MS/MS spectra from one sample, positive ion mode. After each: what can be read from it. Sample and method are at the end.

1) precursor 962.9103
strong (>30%): 962.914 [C61H120NO6+ (precursor)]
medium (5-30%): 577.518 [C37H69O4+] 663.629 [C43H83O4+] 689.646 [C45H85O4+]
weak (<5%): 549.484 [C35H65O4+] 605.551 [C39H73O4+] 661.614 [C43H81O4+] 691.663 [C45H87O4+]
Level 3: TG 58:1 | C61H116O6 | [M+NH4]+. Retention 696 s.

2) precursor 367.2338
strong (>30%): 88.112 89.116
Not annotated. Retention 730 s.

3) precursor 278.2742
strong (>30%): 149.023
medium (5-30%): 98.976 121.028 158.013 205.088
No annotation. Retention 664 s.

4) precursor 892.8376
strong (>30%): 892.835 [C56H110NO6+ (precursor)]
medium (5-30%): 577.521 [C37H69O4+] 579.535 [C37H71O4+] 591.536 [C38H71O4+] 593.551 [C38H73O4+] 605.551 [C39H73O4+] 619.566 [C40H75O4+]
weak (<5%): 607.567 [C39H75O4+] 633.582 [C41H77O4+]
triacylglycerol; TG 53:1; C56H106O6; [M+NH4]+. Only the total of carbons and double bonds is known. Retention 658 s.

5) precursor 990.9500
strong (>30%): 990.947 [C63H124NO6+ (precursor)]
medium (5-30%): 577.520 [C37H69O4+] 605.551 [C39H73O4+] 689.644 [C45H85O4+] 691.656 [C45H87O4+] 717.679 [C47H89O4+]
Lipid: TG 60:1 (C63H120O6, [M+NH4]+). Retention 715 s.

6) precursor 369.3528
strong (>30%): 135.116 [C10H15+] 147.116 [C11H15+] 161.131 [C12H17+] 369.351 [C27H45+ (precursor)]
medium (5-30%): 133.101 [C10H13+] 149.132 [C11H17+] 175.147 [C13H19+] 189.163 [C14H21+] 203.179 [C15H23+] 215.179 [C16H23+] 243.210 [C18H27+] 257.226 [C19H29+] 259.242 [C19H31+] 287.273 [C21H35+]
Ion formula C27H45+; adduct and structure open. Class: Steroids and steroid derivatives. Estimated probability 1.00. Retention 654 s.

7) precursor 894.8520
strong (>30%): 579.535 [C37H71O4+] 607.567 [C39H75O4+] 894.850 [C56H112NO6+ (precursor)]
medium (5-30%): 593.552 [C38H73O4+] 621.580 [C40H77O4+]
[M+NH4]+ of TG 53:0, C56H108O6 (rule-based lipid annotation). Retention 671 s.

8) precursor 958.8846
strong (>30%): 958.884 [C61H116NO6+ (precursor)]
medium (5-30%): 601.520 [C39H69O4+] 659.601 [C43H79O4+] 661.614 [C43H81O4+] 685.612 [C45H81O4+]
weak (<5%): 573.489 [C37H65O4+] 575.505 [C37H67O4+] 603.535 [C39H71O4+] 631.571 657.585 [C43H77O4+] 687.630 [C45H83O4+] 941.849 [C61H113O6+]
triacylglycerol; TG 58:3; C61H112O6; [M+NH4]+. Retention 669 s.

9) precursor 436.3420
strong (>30%): 149.022 [C8H5O3+] 391.284 [C24H39O4+] 436.343 [C26H46NO4+ (precursor)]
medium (5-30%): 167.033 [C8H7O4+] 279.159 [C16H23O4+] 377.128
weak (<5%): 88.113 113.132 [C8H17+] 217.051 261.042 261.146 419.316 [C26H43O4+]
C26H46NO4+; most likely C26H42O4 as [M+NH4]+. No structure assigned. Class: Benzene and substituted derivatives. Estimated probability 0.93. Retention 744 s.

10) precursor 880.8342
strong (>30%): 579.535 [C37H71O4+] 607.567 [C39H75O4+] 880.827 [C55H110NO6+ (precursor)]
weak (<5%): 551.500 [C35H67O4+]
[M+NH4]+ of TG 52:0, C55H106O6 (rule-based lipid annotation). Retention 665 s.

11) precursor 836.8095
strong (>30%): 537.522 [C35H69O3+] 563.540 [C37H71O3+]
medium (5-30%): 537.485 [C34H65O4+] 549.496 551.506 [C35H67O4+] 563.493 565.555 [C37H73O3+] 577.524 591.569 [C39H75O3+] 819.781 [C53H103O5+]
weak (<5%): 184.072 777.585
Tentative composition C53H106NO5+. Retention 661 s.

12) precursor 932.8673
strong (>30%): 932.866 [C59H114NO6+ (precursor)]
medium (5-30%): 575.505 [C37H67O4+] 603.536 [C39H71O4+] 631.569 [C41H75O4+] 633.584 [C41H77O4+] 635.597 [C41H79O4+] 659.596 [C43H79O4+]
weak (<5%): 547.473 [C35H63O4+] 577.515 605.549 [C39H73O4+] 661.612 [C43H81O4+] 687.619 915.835 [C59H111O6+]
Lipid: TG 56:2 (C59H110O6, [M+NH4]+). Retention 668 s.

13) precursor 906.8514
strong (>30%): 605.551 [C39H73O4+] 607.567 [C39H75O4+] 906.850 [C57H112NO6+ (precursor)]
medium (5-30%): 577.521 [C37H69O4+] 633.584 [C41H77O4+]
weak (<5%): 579.536 [C37H71O4+]
Lipid: TG 54:1 (C57H108O6, [M+NH4]+). Retention 665 s.

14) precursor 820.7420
strong (>30%): 820.742 [C51H98NO6+ (precursor)]
medium (5-30%): 521.456 [C33H61O4+] 523.472 [C33H63O4+] 547.473 [C35H63O4+] 549.486 [C35H65O4+] 575.505 [C37H67O4+]
weak (<5%): 603.532 [C39H71O4+] 743.615 743.638 785.657 785.801 803.687 803.721 803.826
[M+NH4]+ of TG 48:2, C51H94O6 (rule-based lipid annotation). Retention 680 s.

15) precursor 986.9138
strong (>30%): 986.912 [C63H120NO6+ (precursor)]
medium (5-30%): 601.523 687.631 [C45H83O4+] 689.647 [C45H85O4+]
weak (<5%): 573.490 [C37H65O4+] 575.499 [C37H67O4+] 603.538 [C39H71O4+] 663.631 [C43H83O4+] 685.617 691.651 713.643 [C47H85O4+] 715.666 969.853 969.893
Level 3: TG 60:3 | C63H116O6 | [M+NH4]+. Retention 687 s.

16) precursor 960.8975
strong (>30%): 960.899 [C61H118NO6+ (precursor)]
medium (5-30%): 575.504 [C37H67O4+] 603.535 [C39H71O4+] 659.599 [C43H79O4+] 661.615 [C43H81O4+] 663.631 [C43H83O4+] 687.631 [C45H83O4+]
weak (<5%): 263.236 [C18H31O+] 577.520 [C37H69O4+] 605.553 [C39H73O4+] 689.647 [C45H85O4+] 943.879 957.837
[M+NH4]+ of TG 58:2, C61H114O6 (rule-based lipid annotation). Sum composition; the individual chains are not resolved. Retention 681 s.

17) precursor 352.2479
strong (>30%): 74.097 [C4H12N+] 352.249 [C20H34NO4+ (precursor)]
Ion formula C20H34NO4+; adduct and structure open. Estimated probability 0.97. Retention 673 s.

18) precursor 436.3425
strong (>30%): 149.023 [C8H5O3+] 391.284 [C24H39O4+] 436.343 [C26H46NO4+ (precursor)]
medium (5-30%): 167.034 [C8H7O4+] 279.161 377.128
weak (<5%): 88.113 261.044 261.151 419.318
C26H46NO4+; most likely C26H42O4 as [M+NH4]+. No structure assigned. Class: Benzene and substituted derivatives. Estimated probability 0.93. Retention 710 s.

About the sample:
Source: Homo sapiens
Time: 1 month
Clinical group: fatty liver disease (NAFLD)
Method: positive mode QTOF
Material: serum
Treatment: subcutaneous leptin
Data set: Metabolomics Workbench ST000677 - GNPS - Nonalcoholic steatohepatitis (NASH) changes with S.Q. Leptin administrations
Keywords: Metabolomics Workbench, ST000677, MS analysis
Accession: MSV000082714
